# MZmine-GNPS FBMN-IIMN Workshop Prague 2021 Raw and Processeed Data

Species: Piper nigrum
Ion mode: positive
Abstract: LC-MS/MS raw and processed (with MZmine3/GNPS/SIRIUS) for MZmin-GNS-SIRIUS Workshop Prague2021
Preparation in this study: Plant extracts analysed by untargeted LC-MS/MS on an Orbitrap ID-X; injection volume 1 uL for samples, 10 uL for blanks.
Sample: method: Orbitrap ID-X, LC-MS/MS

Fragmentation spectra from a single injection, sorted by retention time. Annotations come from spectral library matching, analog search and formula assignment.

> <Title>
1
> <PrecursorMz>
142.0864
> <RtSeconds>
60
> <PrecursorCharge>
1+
56.0496 1.00 = C3H6N+ (C4H6O2 lost),
55.0544 0.32 = C4H7+ (C3H5NO2 lost),
60.0445 0.13 = C2H6NO+ (C5H6O lost),
72.9373 0.09,
82.0653 0.08 = C5H8N+ (C2H4O2 lost),
83.0493 0.08 = C5H7O+ (C2H5NO lost),
96.0446 0.06 = C5H6NO+ (C2H6O lost),
68.0496 0.05 = C4H6N+ (C3H6O2 lost),
100.0759 0.04 = C5H10NO+ (C2H2O lost),
90.9480 0.04,
84.0810 0.04 = C5H10N+ (C2H2O2 lost),
56.9424 0.03,
57.0336 0.03,
53.0387 0.03,
72.0809 0.02,
113.9641 0.02,
59.0492 0.02,
80.0497 0.02,
59.9304 0.02,
55.0180 0.01,
59.0606 0.01
Annotation: Composition C7H12NO2+; not identified further. (p = 1.00)

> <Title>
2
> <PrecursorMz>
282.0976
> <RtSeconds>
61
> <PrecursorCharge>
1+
218.0811 1.00 = C12H12NO3+ (CH2O2 + H2O lost),
137.0595 0.63 = C8H9O2+,
236.0918 0.59 = C12H14NO4+ (CH2O2 lost),
91.0540 0.05 = C7H7+,
173.0596 0.04,
119.0489 0.04,
219.0654 0.03,
190.0862 0.03,
189.0546 0.03,
134.0962 0.02,
191.0701 0.02,
201.0548 0.02,
264.0863 0.02,
161.0596 0.02,
176.0702 0.01,
128.0339 0.01
Annotation: Ion C13H16NO6+, likely [M+H]+ of C13H15NO6; structure open. (p = 0.95).
Chance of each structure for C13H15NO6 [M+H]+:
  O=C(O)CCC(=NCCc1ccc(O)c(O)c1)C(=O)O (in silico) (0.09)
  O=C(O)C(Cc1ccc(O)c(O)c1)N1CC(O)CC1=O (0.08)
  O=C(CCC(=O)C(=O)O)NCCc1ccc(O)c(O)c1 (in silico) (0.04)
  C=CC1=C(C=CO)C(=O)N(C(CCC(=O)O)C(=O)O)C1 (0.03)
  something else (0.76)

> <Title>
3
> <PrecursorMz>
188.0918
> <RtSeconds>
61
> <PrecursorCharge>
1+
56.0493 1.00 = C3H6N+,
55.0540 0.91 = C4H7+,
83.0488 0.76 = C5H7O+,
84.0804 0.58 = C5H10N+,
60.0441 0.54 = C2H6NO+,
142.1224 0.47,
100.0753 0.45 = C5H10NO+ (C3H4O3 lost),
67.0539 0.42 = C5H7+,
82.0648 0.29 = C5H8N+,
124.1117 0.25,
101.0593 0.19 = C5H9O2+ (C3H5NO2 lost),
146.0809 0.19 = C6H12NO3+ (C2H2O lost),
59.0489 0.12 = C3H7O+,
57.0333 0.10 = C3H5O+,
65.0383 0.10 = C5H5+,
81.0696 0.07 = C6H9+,
142.0861 0.07 = C7H12NO2+ (CH2O2 lost),
73.0644 0.06 = C4H9O+,
128.0704 0.06 = C6H10NO2+ (C2H4O2 lost),
74.0596 0.06 = C3H8NO+,
170.1172 0.06,
98.0598 0.05 = C5H8NO+ (C3H6O3 lost),
100.0391 0.05 = C4H6NO2+ (C4H8O2 lost),
110.0598 0.05 = C6H8NO+ (C2H6O3 lost),
93.0332 0.05 = C6H5O+ (C2H9NO3 lost),
85.0642 0.04,
70.0648 0.04,
56.9646 0.04
Annotation: Composition C8H14NO4+; not identified further. (p = 1.00)

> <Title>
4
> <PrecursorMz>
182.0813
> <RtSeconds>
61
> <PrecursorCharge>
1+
91.0538 1.00 = C7H7+ benzyl/tropylium,
119.0488 0.59 = C8H7O+ (CH5NO2 lost),
123.0437 0.54 = C7H7O2+ (C2H5NO lost),
136.0754 0.47 = C8H10NO+ tyrosine immonium,
95.0487 0.44 = C6H7O+ (piece *c1ccc(O)cc1),
116.9658 0.05,
56.9645 0.05,
147.0437 0.04,
107.0488 0.03,
118.0647 0.03,
103.0539 0.03,
109.0644 0.03,
98.9551 0.02,
130.9815 0.02,
121.0646 0.01,
93.0695 0.01,
80.9448 0.01,
70.9575 0.01,
115.0063 0.01
Annotation: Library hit: Tyrosine; C9H11NO3; [M+H]+; NC(Cc1ccc(O)cc1)C(=O)O. Class: Organic acids and derivatives / Carboxylic acids and derivatives.

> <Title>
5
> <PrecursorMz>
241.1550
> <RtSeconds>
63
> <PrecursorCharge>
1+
58.0648 1.00 = C3H8N+,
241.1548 0.77 = precursor,
84.0804 0.54 = C5H10N+,
128.1066 0.26 = C7H14NO+,
196.0966 0.18 = C10H14NO3+ (C2H7N lost),
70.0648 0.13 = C4H8N+,
98.0960 0.09 = C6H12N+,
144.1017 0.07 = C7H14NO2+ (C5H7NO lost),
88.9520 0.07,
70.9414 0.05,
147.9655 0.04,
105.9544 0.03,
168.1020 0.03,
129.9545 0.03,
85.9648 0.03,
100.1116 0.03,
71.9492 0.03,
67.9543 0.02,
126.0910 0.02,
87.9442 0.02,
143.9704 0.02,
81.0332 0.02,
72.0804 0.02,
130.9627 0.02,
55.0540 0.02,
69.9337 0.02,
189.9765 0.02,
114.0553 0.01
Annotation: Composition C12H21N2O3+; not identified further. Likely class: Carboxylic acids and derivatives. (p = 1.00).
Chance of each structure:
  N,N-dimethyl-prolyl-proline, C[N+]1(C)CCCC1C(=O)N1CCCC1C(=O)O as [M]+ (0.30)
  CN(C)CCC=CC(=O)N1CCCC1C(=O)O as [M+H]+ (in silico) (0.03)
  something else (0.67)

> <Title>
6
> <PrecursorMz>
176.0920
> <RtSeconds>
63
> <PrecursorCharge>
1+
71.0493 1.00 = C4H7O+,
70.0653 0.59 = C4H8N+,
88.0759 0.11 = C4H10NO+ (C3H4O3 lost),
99.0444 0.03,
60.0445 0.03,
117.0551 0.02,
134.0818 0.02,
98.0604 0.01
Annotation: Composition C7H14NO4+; not identified further. (p = 1.00)

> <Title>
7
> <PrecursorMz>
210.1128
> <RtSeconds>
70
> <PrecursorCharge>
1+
165.0547 1.00 = C9H9O3+ (C2H7N lost),
123.0438 0.49 = C7H7O2+ (C4H9NO lost),
58.0649 0.28 = C3H8N+,
147.0440 0.21 = C9H7O2+ (C2H9NO lost),
91.0539 0.20 = C7H7+,
119.0490 0.16 = C8H7O+ (C3H9NO2 lost),
137.0596 0.09 = C8H9O2+ (C3H7NO lost),
55.0176 0.04,
116.9659 0.04,
56.9645 0.03,
150.0550 0.02,
146.0963 0.02,
98.9553 0.01,
109.0647 0.01
Annotation: Ion C11H16NO3+, likely [M+H]+ of C11H15NO3; structure open. (p = 0.93)

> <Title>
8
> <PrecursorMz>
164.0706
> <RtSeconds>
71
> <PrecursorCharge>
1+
164.0705 1.00 = precursor,
137.0595 0.52 = C8H9O2+ (HCN lost),
91.0539 0.35 = C7H7+ (C2H3NO2 lost),
149.0470 0.25 = C8H7NO2+•,
119.0489 0.16 = C8H7O+ (CH3NO lost),
55.9341 0.12,
118.0649 0.11 = C8H8N+ (CH2O2 lost),
109.0645 0.10 = C7H9O+ (C2HNO lost),
72.9368 0.10,
147.0441 0.10 = C9H7O2+ (NH3 lost),
90.9474 0.07,
117.9660 0.05,
81.0695 0.04 = C6H9+ (C3HNO2 lost),
146.0600 0.04 = C9H8NO+ (H2O lost),
54.0336 0.04 = C3H4N+,
123.0438 0.04 = C7H7O2+ (C2H3N lost),
116.9659 0.03,
127.0181 0.03,
94.0649 0.03 = C6H8N+ (C3H2O2 lost),
129.0153 0.02,
121.0648 0.02 = C8H9O+ (HNCO lost),
79.0539 0.02 = C6H7+ (C3H3NO2 lost),
118.9671 0.02,
147.0675 0.02,
100.9565 0.02,
77.9405 0.02,
98.9556 0.02,
99.9552 0.02
Annotation: Composition C9H10NO2+; not identified further. (p = 0.99)

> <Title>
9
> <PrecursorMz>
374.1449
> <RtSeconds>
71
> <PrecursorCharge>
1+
212.0918 1.00 = C10H14NO4+,
184.0968 0.30 = C9H14NO3+,
164.0704 0.28 = C9H10NO2+,
85.0281 0.26 = C4H5O2+,
194.0811 0.22 = C10H12NO3+,
182.0813 0.15 = C9H12NO3+,
69.0332 0.14 = C4H5O+,
97.0281 0.14 = C5H5O2+,
166.0862 0.12 = C9H12NO2+,
127.0387 0.06 = C6H7O3+,
154.0859 0.05 = C8H12NO2+,
81.0333 0.05 = C5H5O+,
109.0281 0.05 = C6H5O2+,
146.0599 0.04,
99.0438 0.04,
121.0646 0.04,
87.0436 0.03,
71.0492 0.02,
212.1282 0.02,
139.0624 0.02,
72.0805 0.02,
91.0386 0.01,
176.0711 0.01,
73.0283 0.01,
167.0579 0.01,
145.0492 0.01,
137.0603 0.01,
141.0544 0.01
Annotation: Composition C16H24NO9+; not identified further. (p = 1.00)

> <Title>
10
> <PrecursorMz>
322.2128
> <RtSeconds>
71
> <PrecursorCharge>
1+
177.0545 1.00 = C10H9O3+,
72.0805 0.68 = C4H10N+,
145.0281 0.50 = C9H5O2+,
234.1124 0.25 = C13H16NO3+ (C4H12N2 lost),
129.1383 0.15 = C7H17N2+,
146.1650 0.14 = C7H20N3+,
112.1118 0.13 = C7H14N+,
117.0333 0.06 = C8H5O+,
75.0914 0.04 = C3H11N2+,
149.0597 0.04,
100.0754 0.04,
84.0805 0.02,
150.0628 0.02,
155.1177 0.02,
89.0383 0.01,
135.0439 0.01,
206.1173 0.01,
161.0597 0.01,
176.0717 0.01
Annotation: Ion C17H28N3O3+, likely [M+H]+ of C17H27N3O3; structure open. (p = 0.96).
Chance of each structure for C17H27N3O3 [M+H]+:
  COc1cc(C=CC(=O)NCCCNCCCCN)ccc1O (in silico) (0.18)
  COc1cc(C=CC(=O)NCCCCNCCCN)ccc1O (0.16)
  something else (0.66)

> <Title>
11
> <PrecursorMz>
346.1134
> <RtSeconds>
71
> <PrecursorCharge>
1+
166.0498 1.00 = C8H8NO3+,
184.0605 0.43 = C8H10NO4+,
148.0391 0.10 = C8H6NO2+,
121.0648 0.02,
206.8877 0.02,
85.0284 0.01
Annotation: Composition C14H20NO9+; not identified further. (p = 1.00)

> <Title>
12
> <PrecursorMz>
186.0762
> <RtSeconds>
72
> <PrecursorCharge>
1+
56.0492 1.00 = C3H6N+,
98.0597 0.26 = C5H8NO+ (C3H4O3 lost),
70.0648 0.26 = C4H8N+,
53.0383 0.25 = C4H5+,
81.0331 0.24 = C5H5O+,
55.0540 0.16 = C4H7+,
55.0176 0.09 = C3H3O+,
72.9367 0.08,
60.0441 0.07 = C2H6NO+,
126.0546 0.06 = C6H8NO2+ (C2H4O2 lost),
90.9473 0.05,
80.0490 0.05 = C5H6N+,
59.9402 0.05,
113.9633 0.04,
127.0384 0.04 = C6H7O3+ (C2H5NO lost),
83.0489 0.03,
55.9342 0.03,
84.9593 0.03,
57.0332 0.03,
82.0647 0.03,
56.9647 0.02,
144.0655 0.02,
100.9666 0.02,
112.0754 0.02,
128.9512 0.02,
117.0334 0.02,
99.0443 0.02,
89.0384 0.01
Annotation: Composition C8H12NO4+; not identified further. (p = 1.00).
Chance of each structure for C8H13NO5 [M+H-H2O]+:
  N2-Acetyl-aminoadipate, CC(=O)NC(CCCC(=O)O)C(=O)O (0.15)
  something else (0.85)

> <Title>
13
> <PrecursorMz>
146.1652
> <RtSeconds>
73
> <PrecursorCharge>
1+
72.0809 1.00 = C4H10N+ (piece *CCCCN),
84.0810 0.18,
58.0653 0.12 = C3H8N+ (C4H12N2 lost),
112.1126 0.10,
56.0496 0.06,
100.0760 0.05,
82.0653 0.04,
55.9345 0.04,
59.9304 0.04,
118.0866 0.03,
100.9571 0.03,
77.9410 0.03,
72.9373 0.03,
118.9678 0.02,
70.0652 0.02 = C4H8N+ (C3H12N2 lost),
55.0544 0.02 = C4H7+ (C3H13N3 lost),
100.1124 0.02,
74.0600 0.02,
56.9650 0.01,
90.9478 0.01,
63.9274 0.01,
60.9381 0.01,
73.0284 0.01
Annotation: spermidine, C7H19N3, [M+H]+, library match (level 2). SMILES NCCCCNCCCN

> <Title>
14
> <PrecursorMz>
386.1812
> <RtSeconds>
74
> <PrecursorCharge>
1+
224.1285 1.00 = C12H18NO3+,
206.1177 0.27 = C12H16NO2+,
85.0283 0.16 = C4H5O2+,
69.0333 0.08 = C4H5O+,
97.0283 0.08 = C5H5O2+,
179.0943 0.05,
127.0388 0.05 = C6H7O3+,
87.0439 0.03,
81.0333 0.03,
109.0283 0.03,
160.1122 0.02,
164.0706 0.02,
99.0440 0.02,
188.1072 0.02,
73.0282 0.01,
222.1128 0.01
Annotation: Ion C18H28NO8+, likely [M+H]+ of C18H27NO8; structure open. (p = 0.96)

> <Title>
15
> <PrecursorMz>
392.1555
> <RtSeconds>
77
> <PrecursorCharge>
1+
153.0545 1.00 = C8H9O3+,
149.0596 0.74 = C9H9O2+,
195.0655 0.41 = C10H11O4+,
149.0234 0.36 = C8H5O3+,
167.0704 0.23 = C9H11O3+,
85.0281 0.22 = C4H5O2+,
150.0265 0.18,
125.0595 0.10 = C7H9O2+,
97.0281 0.09 = C5H5O2+,
208.8833 0.05,
111.0437 0.05 = C6H7O2+,
177.0547 0.05 = C10H9O3+,
135.0442 0.04 = C8H7O2+,
109.0283 0.04 = C6H5O2+,
107.0489 0.04,
226.8938 0.04,
127.0394 0.03,
103.9532 0.03
Annotation: Ion C16H26NO10+, likely [M+NH4]+ of C16H22O10; structure open. (p = 0.97)

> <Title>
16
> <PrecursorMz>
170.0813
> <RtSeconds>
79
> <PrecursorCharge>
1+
96.0804 1.00 = C6H10N+ (C2H2O3 lost),
84.0440 0.92 = C4H6NO+ (C4H6O2 lost),
55.9342 0.65,
56.9645 0.52,
56.0492 0.50 = C3H6N+,
93.0569 0.41 = C6H7N+•,
105.9547 0.36,
69.9336 0.30,
124.0470 0.29,
72.9368 0.25,
124.0753 0.25 = C7H10NO+ (CH2O2 lost),
68.0492 0.23 = C4H6N+,
92.0490 0.22 = C6H6N+ (C2H6O3 lost),
128.9502 0.22,
128.9708 0.19,
118.9627 0.17,
90.9473 0.15,
87.9441 0.15,
113.9634 0.14,
96.9606 0.12,
81.0695 0.12 = C6H9+ (C2H3NO3 lost),
67.0540 0.10 = C5H7+,
84.9592 0.10,
58.0649 0.10 = C3H8N+,
96.0522 0.09,
68.0574 0.09,
70.9417 0.08,
55.0542 0.08 = C4H7+
Annotation: Composition C8H12NO3+; not identified further. (p = 0.99).
Chance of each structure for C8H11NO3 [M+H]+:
  prop-2-enyl (2S)-5-oxopyrrolidine-2-carboxylate, C=CCOC(=O)C1CCC(=O)N1 (0.10)
  1-cyclopropyl-5-oxopyrrolidine-2-carboxylic acid, O=C(O)C1CCC(=O)N1C1CC1 (0.08)
  something else (0.82)

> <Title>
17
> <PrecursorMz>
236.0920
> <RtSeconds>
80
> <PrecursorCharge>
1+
218.0810 1.00 = C12H12NO3+ (H2O lost),
162.0547 0.19 = C9H8NO2+ (C3H6O2 lost),
190.0860 0.17 = C11H12NO2+ (CH2O2 lost),
236.0916 0.09 = precursor,
137.0595 0.03,
134.0597 0.03,
144.0806 0.03,
172.0755 0.03,
163.0625 0.02,
135.0438 0.02
Annotation: Ion C12H14NO4+, likely [M+H]+ of C12H13NO4; structure open. (p = 0.79)

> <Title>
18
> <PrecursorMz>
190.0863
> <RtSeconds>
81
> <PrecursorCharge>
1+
85.0644 1.00 = C5H9O+,
84.0804 0.48,
67.0539 0.25 = C5H7+,
102.0909 0.21,
134.0961 0.20 = C9H12N+ (C2O2 lost),
57.0696 0.14,
119.0724 0.14 = C8H9N+•,
115.9694 0.06,
90.9473 0.05,
60.0441 0.05 = C2H6NO+,
147.0675 0.05,
130.9660 0.04,
144.1011 0.04,
162.0910 0.04,
56.0494 0.03,
120.0803 0.03,
72.9367 0.03,
88.0387 0.02,
144.0802 0.02,
91.0539 0.02,
148.9768 0.02,
95.0490 0.02,
93.0694 0.02,
79.9489 0.02,
107.9061 0.02,
141.0312 0.01,
89.0693 0.01
Annotation: Ion formula probably C11H12NO2+. May be an in-source fragment. (p = 0.82)

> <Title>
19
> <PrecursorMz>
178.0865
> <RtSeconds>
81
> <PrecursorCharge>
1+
178.0864 1.00 = precursor,
135.0441 0.20 = C8H7O2+ (C2H5N lost),
163.0629 0.16 = C9H9NO2+•,
137.0597 0.15 = C8H9O2+ (C2H3N lost),
109.0647 0.07 = C7H9O+ (C3H3NO lost),
68.0493 0.05 = C4H6N+,
143.0493 0.04 = C10H7O+ (H2O + NH3 lost),
81.0697 0.04 = C6H9+ (C4H3NO2 lost),
91.0541 0.03 = C7H7+ (C3H5NO2 lost),
115.0542 0.03 = C9H7+ (CH5NO2 lost),
162.0551 0.02 = C9H8NO2+ (CH4 lost),
79.0541 0.02 = C6H7+ (C4H5NO2 lost),
132.0808 0.02 = C9H10N+ (CH2O2 lost),
160.0758 0.02 = C10H10NO+ (H2O lost),
105.0698 0.02 = C8H9+ (C2H3NO2 lost),
161.0598 0.02 = C10H9O2+ (NH3 lost),
133.0648 0.02 = C9H9O+ (CH3NO lost),
151.0754 0.01 = C9H11O2+ (HCN lost),
89.0385 0.01 = C7H5+ (C3H7NO2 lost),
150.0915 0.01 = C9H12NO+ (CO lost),
117.0334 0.01 = C8H5O+ (C2H7NO lost),
123.0441 0.01 = C7H7O2+ (C3H5N lost),
117.0574 0.01,
69.0334 0.01,
123.0803 0.01,
119.0492 0.01,
107.0491 0.01,
55.9343 0.01
Annotation: Composition C10H12NO2+; not identified further. (p = 1.00)

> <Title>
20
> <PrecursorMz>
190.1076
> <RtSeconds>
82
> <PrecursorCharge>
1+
85.0644 1.00 = C5H9O+,
84.0804 0.49 = C5H10N+,
67.0539 0.30 = C5H7+,
102.0909 0.21 = C5H12NO+ (C3H4O3 lost),
57.0696 0.14 = C4H9+,
134.0959 0.09,
119.0727 0.07,
60.0441 0.07 = C2H6NO+,
115.9699 0.05,
90.9473 0.05,
56.0492 0.05 = C3H6N+,
144.1015 0.04,
130.9658 0.03,
97.9589 0.03,
162.0914 0.03,
120.0801 0.03,
88.0390 0.03,
98.0961 0.03,
57.0333 0.02,
144.0806 0.02,
55.9342 0.02,
56.9647 0.02,
95.0483 0.02,
106.0651 0.02,
138.9864 0.02,
125.9171 0.02,
118.0651 0.02,
148.9770 0.02
Annotation: Composition C8H16NO4+; not identified further. (p = 1.00)

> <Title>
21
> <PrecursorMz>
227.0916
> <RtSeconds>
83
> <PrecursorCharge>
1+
167.0704 1.00 = C9H11O3+ (C2H4O2 lost),
84.9596 0.29,
121.0646 0.25 = C8H9O+,
113.9635 0.22,
149.0595 0.19 = C9H9O2+ (C2H6O3 lost),
91.0540 0.17 = C7H7+,
131.0491 0.14 = C9H7O+ (C2H8O4 lost),
103.0541 0.14 = C8H7+,
123.0440 0.12 = C7H7O2+,
95.0488 0.10 = C6H7O+,
93.0697 0.10 = C7H9+,
137.0597 0.08 = C8H9O2+ (C3H6O3 lost),
107.0489 0.08 = C7H7O+,
72.9370 0.08,
134.0365 0.07,
78.0466 0.05,
177.0545 0.05 = C10H9O3+ (CH6O2 lost),
148.0518 0.05,
56.9649 0.05,
90.9476 0.05,
55.0178 0.05 = C3H3O+,
77.0384 0.05 = C6H5+,
79.0543 0.04 = C6H7+,
168.0369 0.04,
159.0443 0.04 = C10H7O2+ (CH8O3 lost),
124.0519 0.04,
179.9025 0.03,
102.9704 0.03
Annotation: Ion C11H15O5+, likely [M+H]+ of C11H14O5; structure open. (p = 0.97)

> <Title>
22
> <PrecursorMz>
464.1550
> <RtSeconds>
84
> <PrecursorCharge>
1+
302.1026 1.00 = C16H16NO5+,
284.0921 0.80 = C16H14NO4+,
256.0964 0.16 = C15H14NO3+,
269.0685 0.14 = C15H11NO4+•,
238.0865 0.10 = C15H12NO2+,
266.0805 0.09 = C16H12NO3+,
284.1276 0.04 = C17H18NO3+,
253.0723 0.04,
302.0619 0.03,
265.1190 0.02
Annotation: Composition C22H26NO10+; not identified further. (p = 0.94)
